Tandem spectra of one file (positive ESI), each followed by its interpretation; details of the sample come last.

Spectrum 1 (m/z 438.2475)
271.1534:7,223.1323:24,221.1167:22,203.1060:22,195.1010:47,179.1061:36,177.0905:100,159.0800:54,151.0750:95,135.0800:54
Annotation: Ion C23H36NO7+, likely [M+NH4]+ of C23H32O7; structure open. (p = 0.98). RT = 3.5 min.
Peaks: 271.1534 C14H23O5+ loss of C9H13NO2; 223.1323 C13H19O3+; 221.1167 C13H17O3+; 203.1060 C13H15O2+; 195.1010 C11H15O3+; 179.1061 C11H15O2+; 177.0905 C11H13O2+; 159.0800 C11H11O+; 151.0750 C9H11O2+; 135.0800 C9H11O+

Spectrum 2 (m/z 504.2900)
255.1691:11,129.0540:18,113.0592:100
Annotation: Ion C23H42N3O9+, likely [M+NH4]+ of C23H38N2O9; structure open. Likely class: Carboxylic acids and derivatives. (p = 0.99). RT = 4.4 min.
Peaks: 255.1691 C13H23N2O3+; 129.0540 C6H9O3+; 113.0592 C6H9O2+

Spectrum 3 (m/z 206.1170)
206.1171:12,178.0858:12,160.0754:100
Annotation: Ion C12H16NO2+, likely [M+H]+ of C12H15NO2; structure open. (p = 0.94). RT = 4.2 min.
Ranked candidates for C12H15NO2 [M+H]+: 0.26 ethyl (E)-3-anilinobut-2-enoate, CCOC(=O)C=C(C)Nc1ccccc1; 0.74 other
Peaks: 206.1171 C12H16NO2+ precursor; 178.0858 C10H12NO2+ loss of C2H4; 160.0754 C10H10NO+ loss of C2H6O

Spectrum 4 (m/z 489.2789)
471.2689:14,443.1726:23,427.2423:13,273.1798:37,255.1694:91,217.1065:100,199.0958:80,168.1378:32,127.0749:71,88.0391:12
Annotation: Ion C23H41N2O9+, likely [M+H]+ of C23H40N2O9; structure open. (p = 0.95). RT = 3.8 min.
Peaks: 471.2689 C23H39N2O8+ loss of H2O; 427.2423 C21H35N2O7+ loss of C2H6O2; 273.1798 C13H25N2O4+; 255.1694 C13H23N2O3+; 217.1065 C10H17O5+; 199.0958 C10H15O4+; 168.1378 C10H18NO+; 127.0749 C7H11O2+; 88.0391 C3H6NO2+

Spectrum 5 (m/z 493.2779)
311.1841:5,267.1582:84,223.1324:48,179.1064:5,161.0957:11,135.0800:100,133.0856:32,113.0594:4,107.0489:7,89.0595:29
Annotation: Ion formula C27H41O8+; adduct and structure open. (p = 0.99). RT = 3.9 min.
Peaks: 311.1841 C17H27O5+ loss of C10H14O3; 267.1582 C15H23O4+; 223.1324 C13H19O3+; 179.1064 C11H15O2+; 161.0957 C11H13O+; 135.0800 C9H11O+; 107.0489 C7H7O+

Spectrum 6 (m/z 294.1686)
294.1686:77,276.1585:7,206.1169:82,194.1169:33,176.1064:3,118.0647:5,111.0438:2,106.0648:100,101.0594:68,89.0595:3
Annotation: Ion formula C16H24NO4+; adduct and structure open. Likely class: Organonitrogen compounds. (p = 1.00). RT = 3.7 min.
Peaks: 294.1686 C16H24NO4+ precursor; 276.1585 C16H22NO3+ loss of H2O; 206.1169 C12H16NO2+ loss of C4H8O2; 194.1169 C11H16NO2+ loss of C5H8O2; 118.0647 C8H8N+ loss of C8H16O4; 106.0648 C7H8N+ loss of C9H16O4; 101.0594 C5H9O2+ loss of C11H15NO2

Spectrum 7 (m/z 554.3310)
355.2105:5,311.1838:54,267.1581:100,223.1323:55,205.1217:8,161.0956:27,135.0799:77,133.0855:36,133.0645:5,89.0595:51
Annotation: Ion formula C29H48NO9+; adduct and structure open. (p = 0.98). RT = 3.9 min.
Peaks: 355.2105 C19H31O6+ loss of C10H17NO3; 311.1838 C17H27O5+; 267.1581 C15H23O4+; 223.1323 C13H19O3+; 205.1217 C13H17O2+; 161.0956 C11H13O+; 135.0799 C9H11O+; 133.0855 C6H13O3+; 133.0645 C9H9O+; 89.0595 C4H9O2+

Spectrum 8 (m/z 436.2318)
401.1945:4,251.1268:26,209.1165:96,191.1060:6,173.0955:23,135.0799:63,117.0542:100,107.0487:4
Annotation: Ion C23H34NO7+, likely [M+NH4]+ of C23H30O7; structure open. Likely class: Benzene and substituted derivatives. (p = 1.00). RT = 3.6 min.
Ranked candidates for C23H30O7 [M+NH4]+: 0.20 CC(=O)OCC(O)COc1ccc(C(C)(C)c2ccc(OCC(O)CO)cc2)cc1 (in silico); 0.04 CC(=O)OC(CO)COc1ccc(C(C)(C)c2ccc(OCC(O)CO)cc2)cc1 (in silico); 0.76 other
Peaks: 251.1268 C14H19O4+ loss of C9H15NO3; 209.1165 C12H17O3+; 191.1060 C12H15O2+; 173.0955 C12H13O+; 135.0799 C9H11O+; 117.0542 C5H9O3+

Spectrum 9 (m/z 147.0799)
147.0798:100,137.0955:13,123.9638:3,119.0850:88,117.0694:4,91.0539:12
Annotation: Ion formula C10H11O+; adduct and structure open. (p = 1.00). RT = 4.4 min.
Peaks: 147.0798 C10H11O+ precursor; 119.0850 C9H11+ loss of CO; 117.0694 C9H9+ loss of CH2O; 91.0539 C7H7+ loss of C3H4O

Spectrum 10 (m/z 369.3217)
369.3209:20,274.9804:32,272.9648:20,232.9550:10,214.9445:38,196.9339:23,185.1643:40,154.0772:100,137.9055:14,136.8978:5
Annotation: No annotation. RT = 4.2 min

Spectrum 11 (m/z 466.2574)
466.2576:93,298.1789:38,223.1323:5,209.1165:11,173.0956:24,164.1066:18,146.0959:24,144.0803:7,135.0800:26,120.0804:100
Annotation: Ion formula probably C28H36NO5+. (p = 0.51). RT = 4.2 min.
Peaks: 466.2576 C28H36NO5+ precursor; 298.1789 C19H24NO2+ loss of C9H12O3; 223.1323 C13H19O3+; 209.1165 C12H17O3+; 173.0956 C12H13O+; 164.1066 C10H14NO+; 146.0959 C10H12N+; 144.0803 C10H10N+; 135.0800 C9H11O+; 120.0804 C8H10N+

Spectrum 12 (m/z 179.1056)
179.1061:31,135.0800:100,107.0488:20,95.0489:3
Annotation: Ion formula C11H15O2+; adduct and structure open. (p = 0.99). RT = 3.8 min.
Ranked candidates for C11H14O2 [M+H]+: 0.21 3-(4-hydroxyphenyl)-3-methylbutanal, CC(C)(CC=O)c1ccc(O)cc1; 0.03 2,4,4-trimethyl-1,3-benzodioxine, CC1Oc2ccccc2C(C)(C)O1; 0.76 other
Peaks: 179.1061 C11H15O2+ precursor; 135.0800 C9H11O+ loss of C2H4O; 107.0488 C7H7O+ loss of C4H8O

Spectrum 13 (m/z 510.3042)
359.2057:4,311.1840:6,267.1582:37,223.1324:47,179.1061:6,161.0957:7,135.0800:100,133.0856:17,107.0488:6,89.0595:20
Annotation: Ion formula C27H44NO8+; adduct and structure open. Likely class: Benzene and substituted derivatives. (p = 0.98). RT = 3.9 min.
Peaks: 359.2057 C18H31O7+ loss of C9H13NO; 311.1840 C17H27O5+ loss of C10H17NO3; 267.1582 C15H23O4+; 223.1324 C13H19O3+; 179.1061 C11H15O2+; 161.0957 C11H13O+; 135.0800 C9H11O+; 107.0488 C7H7O+

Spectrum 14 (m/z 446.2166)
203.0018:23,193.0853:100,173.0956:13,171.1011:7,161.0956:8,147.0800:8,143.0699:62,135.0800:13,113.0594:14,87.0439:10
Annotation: Ion C24H32NO7+, likely [M+NH4]+ of C24H28O7; structure open. (p = 0.94). RT = 4.4 min.
Ranked candidates for C24H28O7 [M+NH4]+: 0.14 C=C(C)C(=O)OCC(O)COc1ccc(C(C)(C)c2ccc(OCC(=O)O)cc2)cc1 (in silico); 0.86 other
Peaks: 193.0853 C11H13O3+; 173.0956 C12H13O+; 171.1011 C9H15O3+; 161.0956 C11H13O+; 147.0800 C10H11O+; 143.0699 C7H11O3+; 135.0800 C9H11O+; 113.0594 C6H9O2+; 87.0439 C4H7O2+

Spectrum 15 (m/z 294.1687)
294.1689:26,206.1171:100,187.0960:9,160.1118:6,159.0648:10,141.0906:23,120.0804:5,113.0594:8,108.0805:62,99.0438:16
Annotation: Ion formula C16H24NO4+; adduct and structure open. (p = 0.97). RT = 4.0 min.
Peaks: 294.1689 C16H24NO4+ precursor; 206.1171 C12H16NO2+ loss of C4H8O2; 187.0960 C9H15O4+ loss of C7H9N; 160.1118 C11H14N+ loss of C5H10O4; 159.0648 C7H11O4+ loss of C9H13N; 141.0906 C8H13O2+ loss of C8H11NO2; 120.0804 C8H10N+ loss of C8H14O4; 113.0594 C6H9O2+ loss of C10H15NO2; 108.0805 C7H10N+ loss of C9H14O4; 99.0438 C5H7O2+ loss of C11H17NO2

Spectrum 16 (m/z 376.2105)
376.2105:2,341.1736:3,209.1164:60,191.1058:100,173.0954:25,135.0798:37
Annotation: [M+NH4]+, C21H26O5, CC(C)(c1ccc(OCC(O)CO)cc1)c1ccc(OCC2CO2)cc1, Bisphenol A (2,3-dihydroxypropyl) glycidyl ether [level 2]. RT = 3.8 min.
Peaks: 376.2105 C21H30NO5+ precursor; 209.1164 C12H17O3+ (piece *C(C)(C)c1ccc(OCC(O)CO)cc1); 191.1058 C12H15O2+ (piece *C(C)(C)c1ccc(OCC2CO2)cc1); 173.0954 C12H13O+; 135.0798 C9H11O+

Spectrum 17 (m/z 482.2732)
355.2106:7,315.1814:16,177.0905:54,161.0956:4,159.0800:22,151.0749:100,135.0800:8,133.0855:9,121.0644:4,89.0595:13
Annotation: Ion C25H40NO8+, likely [M+NH4]+ of C25H36O8; structure open. (p = 0.97). RT = 3.5 min.
Peaks: 355.2106 C19H31O6+ loss of C6H9NO2; 315.1814 C19H25NO3+•; 177.0905 C11H13O2+; 161.0956 C11H13O+; 159.0800 C11H11O+; 151.0749 C9H11O2+; 135.0800 C9H11O+; 133.0855 C6H13O3+; 89.0595 C4H9O2+

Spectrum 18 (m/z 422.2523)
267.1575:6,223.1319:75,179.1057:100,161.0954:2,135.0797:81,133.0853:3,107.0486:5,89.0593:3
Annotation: Ion C23H36NO6+, likely [M+NH4]+ of C23H32O6; structure open. (p = 0.99). RT = 3.8 min.
Ranked candidates for C23H32O6 [M+NH4]+: 0.18 CC(C)(c1ccc(OCCOCCO)cc1)c1ccc(OCCOCCO)cc1; 0.18 CC(C)(c1ccc(OCCO)cc1)c1ccc(OCCOCCOCCO)cc1 (in silico); 0.64 other
Peaks: 267.1575 C15H23O4+ loss of C8H13NO2; 223.1319 C13H19O3+ loss of C10H17NO3; 179.1057 C11H15O2+; 135.0797 C9H11O+; 107.0486 C7H7O+

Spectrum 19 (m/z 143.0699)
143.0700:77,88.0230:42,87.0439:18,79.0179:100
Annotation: Ion formula C7H11O3+; adduct and structure open. May be an in-source fragment. (p = 0.98). RT = 4.2 min.
Peaks: 143.0700 C7H11O3+ precursor; 87.0439 C4H7O2+ loss of C3H4O; 79.0179 C5H3O+ loss of C2H8O2

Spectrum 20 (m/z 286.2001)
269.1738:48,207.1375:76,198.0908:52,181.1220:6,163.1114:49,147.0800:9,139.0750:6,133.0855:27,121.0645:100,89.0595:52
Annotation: Ion C15H28NO4+, likely [M+NH4]+ of C15H24O4; structure open. (p = 0.99). RT = 3.9 min.
Peaks: 269.1738 C15H25O4+ loss of NH3; 207.1375 C13H19O2+ loss of C2H9NO2; 181.1220 C11H17O2+ loss of C4H11NO2; 147.0800 C10H11O+ loss of C5H17NO3; 139.0750 C8H11O2+ loss of C7H17NO2; 121.0645 C8H9O+ loss of C7H19NO3

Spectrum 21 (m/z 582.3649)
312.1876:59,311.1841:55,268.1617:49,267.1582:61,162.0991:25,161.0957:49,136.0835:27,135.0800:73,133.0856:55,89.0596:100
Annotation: Ion C31H52NO9+, likely [M+NH4]+ of C31H48O9; structure open. (p = 0.98). RT = 3.9 min.
Peaks: 312.1876 C24H24+•; 311.1841 C17H27O5+; 267.1582 C15H23O4+; 161.0957 C11H13O+; 135.0800 C9H11O+

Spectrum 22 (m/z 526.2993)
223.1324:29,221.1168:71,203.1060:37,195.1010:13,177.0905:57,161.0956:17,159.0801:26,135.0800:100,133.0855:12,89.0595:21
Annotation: Ion C27H44NO9+, likely [M+NH4]+ of C27H40O9; structure open. (p = 0.99). RT = 3.6 min.
Peaks: 223.1324 C13H19O3+; 221.1168 C13H17O3+; 203.1060 C13H15O2+; 195.1010 C11H15O3+; 177.0905 C11H13O2+; 161.0956 C11H13O+; 159.0801 C11H11O+; 135.0800 C9H11O+; 133.0855 C6H13O3+; 89.0595 C4H9O2+

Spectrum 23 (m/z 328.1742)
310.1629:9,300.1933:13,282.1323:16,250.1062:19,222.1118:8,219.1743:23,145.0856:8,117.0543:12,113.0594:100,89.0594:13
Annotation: Ion formula probably C16H26NO6+. This ion alone may not settle the call. (p = 0.72). RT = 3.6 min.
Peaks: 310.1629 C16H24NO5+ loss of H2O; 282.1323 C14H20NO5+ loss of C2H6O; 250.1062 C13H16NO4+ loss of C3H10O2; 222.1118 C12H16NO3+ loss of C4H10O3; 219.1743 C15H23O+ loss of CH3NO5; 145.0856 C7H13O3+ loss of C9H13NO3; 117.0543 C5H9O3+; 113.0594 C6H9O2+; 89.0594 C4H9O2+

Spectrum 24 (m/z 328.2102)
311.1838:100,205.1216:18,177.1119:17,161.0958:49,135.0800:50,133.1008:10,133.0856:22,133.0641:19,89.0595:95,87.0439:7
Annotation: Ion C17H30NO5+, likely [M+NH4]+ of C17H26O5; structure open. (p = 0.75). RT = 3.8 min.
Peaks: 311.1838 C17H27O5+ loss of NH3; 161.0958 C11H13O+ loss of C6H17NO4; 135.0800 C9H11O+ loss of C8H19NO4; 133.1008 C10H13+ loss of C7H17NO5; 133.0641 C9H9O+ loss of C8H21NO4; 87.0439 C4H7O2+

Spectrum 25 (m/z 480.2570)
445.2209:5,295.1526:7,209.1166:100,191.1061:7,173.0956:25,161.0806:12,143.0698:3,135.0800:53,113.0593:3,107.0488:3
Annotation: Ion C25H38NO8+, likely [M+NH4]+ of C25H34O8; structure open. (p = 0.99). RT = 3.5 min.
Peaks: 445.2209 C25H33O7+ loss of H2O + NH3; 295.1526 C16H23O5+ loss of C9H15NO3; 209.1166 C12H17O3+; 191.1061 C12H15O2+; 173.0956 C12H13O+; 161.0806 C7H13O4+; 135.0800 C9H11O+

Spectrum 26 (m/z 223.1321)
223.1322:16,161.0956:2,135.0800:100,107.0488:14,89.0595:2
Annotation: Ion formula C13H19O3+; adduct and structure open. (p = 1.00). RT = 3.8 min.
Peaks: 223.1322 C13H19O3+ precursor; 135.0800 C9H11O+ loss of C4H8O2; 107.0488 C7H7O+ loss of C6H12O2

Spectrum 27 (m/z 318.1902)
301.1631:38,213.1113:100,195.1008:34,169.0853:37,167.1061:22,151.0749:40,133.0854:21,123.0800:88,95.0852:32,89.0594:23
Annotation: Ion C15H28NO6+, likely [M+NH4]+ of C15H24O6; structure open. (p = 0.86). RT = 3.6 min.
Peaks: 301.1631 C15H25O6+ loss of NH3; 213.1113 C11H17O4+ loss of C4H11NO2; 169.0853 C9H13O3+ loss of C6H15NO3; 167.1061 C10H15O2+ loss of C5H13NO4; 151.0749 C9H11O2+ loss of C6H17NO4; 133.0854 C6H13O3+ loss of C9H15NO3; 123.0800 C8H11O+ loss of C7H17NO5; 95.0852 C7H11+; 89.0594 C4H9O2+

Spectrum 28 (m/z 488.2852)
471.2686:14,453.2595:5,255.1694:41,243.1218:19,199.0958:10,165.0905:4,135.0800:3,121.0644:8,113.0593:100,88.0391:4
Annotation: Ion C24H42NO9+, likely [M+NH4]+ of C24H38O9; structure open. (p = 0.94). RT = 4.4 min.
Ranked candidates for C24H38O9 [M+NH4]+: 0.35 C=C(C)C(=O)OCCOCCOCCOCCOCCOCCOCCOc1ccccc1; 0.65 other
Peaks: 243.1218 C12H19O5+; 199.0958 C10H15O4+; 121.0644 C8H9O+; 113.0593 C6H9O2+

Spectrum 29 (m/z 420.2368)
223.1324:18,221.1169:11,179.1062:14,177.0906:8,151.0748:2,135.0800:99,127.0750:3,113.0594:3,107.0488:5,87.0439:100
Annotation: Ion formula C23H34NO6+; adduct and structure open. Likely class: Benzene and substituted derivatives. (p = 0.99). RT = 4.4 min.
Peaks: 223.1324 C13H19O3+ loss of C10H15NO3; 221.1169 C13H17O3+ loss of C10H17NO3; 179.1062 C11H15O2+; 177.0906 C11H13O2+; 135.0800 C9H11O+; 107.0488 C7H7O+; 87.0439 C4H7O2+

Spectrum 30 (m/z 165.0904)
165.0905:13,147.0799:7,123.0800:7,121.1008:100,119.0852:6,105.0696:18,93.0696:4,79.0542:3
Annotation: Ion formula C10H13O2+; adduct and structure open. (p = 1.00). RT = 4.5 min.
Peaks: 165.0905 C10H13O2+ precursor; 147.0799 C10H11O+ loss of H2O; 123.0800 C8H11O+ loss of C2H2O; 121.1008 C9H13+ loss of CO2; 119.0852 C9H11+ loss of CH2O2; 105.0696 C8H9+ loss of C2H4O2

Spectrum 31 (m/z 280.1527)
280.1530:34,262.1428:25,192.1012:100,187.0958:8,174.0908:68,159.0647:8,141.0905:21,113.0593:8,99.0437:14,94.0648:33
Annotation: Ion formula C15H22NO4+; adduct and structure open. Likely class: Carboxylic acids and derivatives. (p = 1.00). RT = 3.8 min.
Peaks: 280.1530 C15H22NO4+ precursor; 262.1428 C15H20NO3+ loss of H2O; 192.1012 C11H14NO2+ loss of C4H8O2; 187.0958 C9H15O4+ loss of C6H7N; 174.0908 C11H12NO+ loss of C4H10O3; 159.0647 C7H11O4+ loss of C8H11N; 141.0905 C8H13O2+ loss of C7H9NO2; 113.0593 C6H9O2+ loss of C9H13NO2; 99.0437 C5H7O2+ loss of C10H15NO2; 94.0648 C6H8N+ loss of C9H14O4

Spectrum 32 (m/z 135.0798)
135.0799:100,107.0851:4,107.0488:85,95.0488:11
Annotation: Ion formula C9H11O+; adduct and structure open. Likely class: Phenol ethers. (p = 1.00). RT = 3.7 min.
Peaks: 135.0799 C9H11O+ precursor; 107.0851 C8H11+ loss of CO; 107.0488 C7H7O+ loss of C2H4; 95.0488 C6H7O+ loss of C3H4

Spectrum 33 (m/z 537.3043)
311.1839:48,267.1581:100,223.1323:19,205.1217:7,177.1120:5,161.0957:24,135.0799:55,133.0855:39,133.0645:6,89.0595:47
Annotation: Ion C29H45O9+, likely [M+H]+ of C29H44O9; structure open. (p = 0.97). RT = 3.9 min.
Ranked candidates for C29H44O9 [M+H]+: 0.19 CC(C)(c1ccc(OCCOCCOCCO)cc1)c1ccc(OCCOCCOCCOCCO)cc1 (in silico); 0.07 CC(C)(c1ccc(OCCOCCOCCO)cc1)c1ccc(OCCOCCOCCO)c(CCO)c1; 0.74 other
Peaks: 311.1839 C17H27O5+; 267.1581 C15H23O4+; 223.1323 C13H19O3+; 205.1217 C13H17O2+; 177.1120 C8H17O4+; 161.0957 C11H13O+; 135.0799 C9H11O+; 133.0855 C6H13O3+; 133.0645 C9H9O+; 89.0595 C4H9O2+

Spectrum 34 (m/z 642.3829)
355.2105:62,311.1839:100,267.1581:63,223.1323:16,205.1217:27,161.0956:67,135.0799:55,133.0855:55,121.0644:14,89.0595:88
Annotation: Ion C33H56NO11+, likely [M+NH4]+ of C33H52O11; structure open. (p = 0.94). RT = 4.0 min.
Ranked candidates for C33H52O11 [M+NH4]+: 0.19 CC(C)(c1ccc(OCCOCCOCCOCCO)cc1)c1ccc(OCCOCCOCCOCCOCCO)cc1 (in silico); 0.81 other
Peaks: 355.2105 C19H31O6+; 311.1839 C17H27O5+; 267.1581 C15H23O4+; 223.1323 C13H19O3+; 205.1217 C13H17O2+; 161.0956 C11H13O+; 135.0799 C9H11O+; 133.0855 C6H13O3+; 121.0644 C8H9O+; 89.0595 C4H9O2+

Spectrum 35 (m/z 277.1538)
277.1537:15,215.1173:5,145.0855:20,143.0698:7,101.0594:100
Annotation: Ion C15H21N2O3+, likely [M+H]+ of C15H20N2O3; structure open. (p = 0.91). RT = 3.5 min.
Peaks: 277.1537 C15H21N2O3+ precursor; 215.1173 C13H15N2O+ loss of C2H6O2; 145.0855 C7H13O3+ loss of C8H8N2; 143.0698 C7H11O3+ loss of C8H10N2; 101.0594 C5H9O2+ loss of C10H12N2O

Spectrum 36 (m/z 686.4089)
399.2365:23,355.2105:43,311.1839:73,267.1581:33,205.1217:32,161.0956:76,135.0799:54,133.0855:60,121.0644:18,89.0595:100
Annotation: Ion C35H60NO12+, likely [M+NH4]+ of C35H56O12; structure open. (p = 0.96). RT = 4.0 min.
Ranked candidates for C35H56O12 [M+NH4]+: 0.18 CC(C)(c1ccc(OCCOCCOCCOCCOCCO)cc1)c1ccc(OCCOCCOCCOCCOCCO)cc1; 0.07 CC(C)(c1ccc(OCCOCCOCCOCCO)cc1)c1ccc(OCCOCCOCCOCCOCCOCCO)cc1 (in silico); 0.75 other
Peaks: 399.2365 C21H35O7+; 355.2105 C19H31O6+; 311.1839 C17H27O5+; 267.1581 C15H23O4+; 205.1217 C13H17O2+; 161.0956 C11H13O+; 135.0799 C9H11O+; 133.0855 C6H13O3+; 121.0644 C8H9O+; 89.0595 C4H9O2+

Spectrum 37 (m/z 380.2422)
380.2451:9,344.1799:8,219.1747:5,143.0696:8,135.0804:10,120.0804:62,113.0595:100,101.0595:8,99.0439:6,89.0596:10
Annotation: Ion formula probably C21H34NO5+. (p = 0.83). RT = 4.2 min.
Peaks: 380.2451 C21H34NO5+ precursor; 219.1747 C15H23O+ loss of C6H11NO4; 143.0696 C7H11O3+; 135.0804 C9H11O+; 120.0804 C8H10N+; 113.0595 C6H9O2+; 101.0595 C5H9O2+; 99.0439 C5H7O2+

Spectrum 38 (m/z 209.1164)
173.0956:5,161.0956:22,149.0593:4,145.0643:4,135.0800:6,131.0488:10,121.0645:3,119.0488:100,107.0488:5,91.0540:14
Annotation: Ion formula C12H17O3+; adduct and structure open. (p = 1.00). RT = 4.4 min.
Peaks: 173.0956 C12H13O+ loss of 2 H2O; 161.0956 C11H13O+ loss of CH4O2; 149.0593 C9H9O2+ loss of C3H8O; 135.0800 C9H11O+ loss of C3H6O2; 131.0488 C9H7O+ loss of C3H10O2; 119.0488 C8H7O+ loss of C4H10O2; 107.0488 C7H7O+ loss of C5H10O2; 91.0540 C7H7+ loss of C5H10O3

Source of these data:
Organism or sample type: Homo sapiens
Instrument: Q Exactive
Method: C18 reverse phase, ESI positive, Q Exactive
Extract: methanol-water (1:1)
Material: tooth powder
Clinical group: no disease reported
Data set: phase2 1000 teeth
